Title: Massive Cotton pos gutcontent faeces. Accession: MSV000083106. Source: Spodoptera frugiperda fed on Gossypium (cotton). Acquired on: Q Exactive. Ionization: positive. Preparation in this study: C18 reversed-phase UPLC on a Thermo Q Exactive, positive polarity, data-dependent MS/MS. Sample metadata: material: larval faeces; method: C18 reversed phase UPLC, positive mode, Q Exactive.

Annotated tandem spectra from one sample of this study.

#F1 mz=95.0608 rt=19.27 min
strong (>30%): 54.035 [C3H4N+ loss of C2H3N] 95.061 [precursor]
medium (5-30%): 68.050 [C4H6N+ loss of HCN]
weak (<5%): 67.030 78.034 [C5H4N+ loss of NH3]
Result: The ion is C5H7N2+. Confidence 1.00.

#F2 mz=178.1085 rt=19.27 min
strong (>30%): 136.087 [C7H10N3+ loss of CH2N2] 137.082 [C6H9N4+ loss of C2H3N] 178.109 [precursor]
medium (5-30%): 81.045 [C4H5N2+ loss of C4H7N3] 95.061 [C5H7N2+ loss of C3H5N3] 96.056 [C4H6N3+ loss of C4H6N2] 110.072 [C5H8N3+ loss of C3H4N2] 112.087 [C5H10N3+ loss of C3H2N2] 135.067 [C6H7N4+ loss of C2H5N] 136.075 [C6H8N4+•] 151.098 [C7H11N4+ loss of HCN] 161.082 [C8H9N4+ loss of NH3]
weak (<5%): 68.050 [C4H6N+] 69.045 [C3H5N2+] 83.061 [C4H7N2+ loss of C4H5N3] 108.056 [C5H6N3+ loss of C3H6N2] 109.076 [C6H9N2+ loss of C2H3N3] 111.079 111.092 [C6H11N2+ loss of C2HN3] 120.056 [C6H6N3+ loss of C2H6N2] 138.090 163.061
Result: The ion is C8H12N5+. Confidence 1.00.

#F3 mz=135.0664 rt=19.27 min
strong (>30%): 135.067 [precursor]
medium (5-30%): 67.030 [C3H3N2+ loss of C3H4N2] 93.045 [C5H5N2+ loss of CH2N2] 94.053 [C5H6N2+•] 95.061 [C5H7N2+ loss of CN2] 108.056 [C5H6N3+ loss of HCN] 108.069
weak (<5%): 54.035 [C3H4N+ loss of C3H3N3] 66.034 [C4H4N+ loss of C2H3N3] 67.042 81.045 [C4H5N2+ loss of C2H2N2] 82.053 84.032 94.040 [C4H4N3+ loss of C2H3N] 97.049 107.061 108.065 108.081 109.076 118.040 [C6H4N3+ loss of NH3] 120.056 126.066
Result: The ion is C6H7N4+. Confidence 1.00.

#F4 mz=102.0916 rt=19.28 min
strong (>30%): 56.050 [C3H6N+ loss of C2H6O] 60.045 [C2H6NO+ loss of C3H6]
medium (5-30%): 59.061 60.064 102.092 [precursor]
weak (<5%): 57.053 58.066 61.029 61.035 74.061 84.028 84.081 87.932
Result: The ion is C5H12NO+. Confidence 0.99.

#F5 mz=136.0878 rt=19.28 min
strong (>30%): 81.045 [C4H5N2+ loss of C3H5N] 95.061 [C5H7N2+ loss of C2H3N] 96.056 [C4H6N3+ loss of C3H4] 110.072 [C5H8N3+ loss of C2H2]
medium (5-30%): 54.035 [C3H4N+ loss of C4H6N2] 55.042 59.061 [C2H7N2+ loss of C5H3N] 68.050 [C4H6N+ loss of C3H4N2] 69.045 [C3H5N2+ loss of C4H5N] 70.066 [C4H8N+ loss of C3H2N2] 83.061 [C4H7N2+ loss of C3H3N] 84.056 [C3H6N3+ loss of C4H4] 96.069 97.064 97.072 109.076 [C6H9N2+ loss of HCN] 110.080 120.056 [C6H6N3+ loss of CH4] 120.068 [C7H8N2+•] 122.071 [C6H8N3+ loss of CH2] 136.087 [precursor]
weak (<5%): 96.081 [C6H10N+ loss of CN2]
Result: The ion is C7H10N3+. Confidence 0.91.

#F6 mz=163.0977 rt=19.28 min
strong (>30%): 81.045 [C4H5N2+ loss of C4H6N2] 122.071 [C6H8N3+ loss of C2H3N] 163.098 [precursor]
medium (5-30%): 54.035 [C3H4N+] 82.053 95.061 [C5H7N2+ loss of C3H4N2] 121.076 [C7H9N2+ loss of CH2N2] 123.079 [C6H9N3+•] 136.087 [C7H10N3+ loss of HCN]
weak (<5%): 56.050 68.050 83.061 97.077 [C5H9N2+ loss of C3H2N2] 98.072 105.045 107.061 108.056 109.076 110.072 120.056 [C6H6N3+ loss of C2H5N] 140.082 146.071 [C8H8N3+ loss of NH3]
Result: The ion is C8H11N4+. Confidence 1.00.

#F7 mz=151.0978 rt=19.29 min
strong (>30%): 110.072 [C5H8N3+ loss of C2H3N] 111.079 151.098 [precursor]
medium (5-30%): 68.050 [C4H6N+ loss of C3H5N3] 69.045 [C3H5N2+ loss of C4H6N2] 83.061 [C4H7N2+ loss of C3H4N2] 109.076 [C6H9N2+ loss of CH2N2] 124.087 [C6H10N3+ loss of HCN] 134.071 [C7H8N3+ loss of NH3]
weak (<5%): 77.999 81.045 [C4H5N2+ loss of C3H6N2] 82.066 [C5H8N+ loss of C2H3N3] 84.056 [C3H6N3+ loss of C4H5N] 87.005 93.045 [C5H5N2+ loss of C2H6N2] 95.061 [C5H7N2+ loss of C2H4N2] 108.056 [C5H6N3+ loss of C2H5N] 109.064 110.020 113.964 121.064 122.071 [C6H8N3+ loss of CH3N]
Result: The ion is C7H11N4+. Confidence 0.99.

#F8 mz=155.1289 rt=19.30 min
strong (>30%): 114.103 [C5H12N3+ loss of C2H3N] 155.129 [precursor]
medium (5-30%): 72.081 [C4H10N+ loss of C3H5N3] 97.077 [C5H9N2+ loss of C2H6N2] 98.072 [C4H8N3+ loss of C3H7N] 112.087 [C5H10N3+ loss of C2H5N] 113.083 [C4H9N4+ loss of C3H6] 113.964 138.103 [C7H12N3+ loss of NH3]
weak (<5%): 70.066 [C4H8N+ loss of C3H7N3] 71.061 [C3H7N2+ loss of C4H8N2] 72.938 83.061 [C4H7N2+ loss of C3H8N2] 84.056 [C3H6N3+ loss of C4H9N] 85.077 [C4H9N2+ loss of C3H6N2] 87.092 [C4H11N2+ loss of C3H4N2] 95.061 [C5H7N2+ loss of C2H8N2] 109.076 [C6H9N2+ loss of CH6N2] 111.092 [C6H11N2+ loss of CH4N2] 113.071 113.095 114.067
Result: The ion is C7H15N4+. Confidence 1.00.
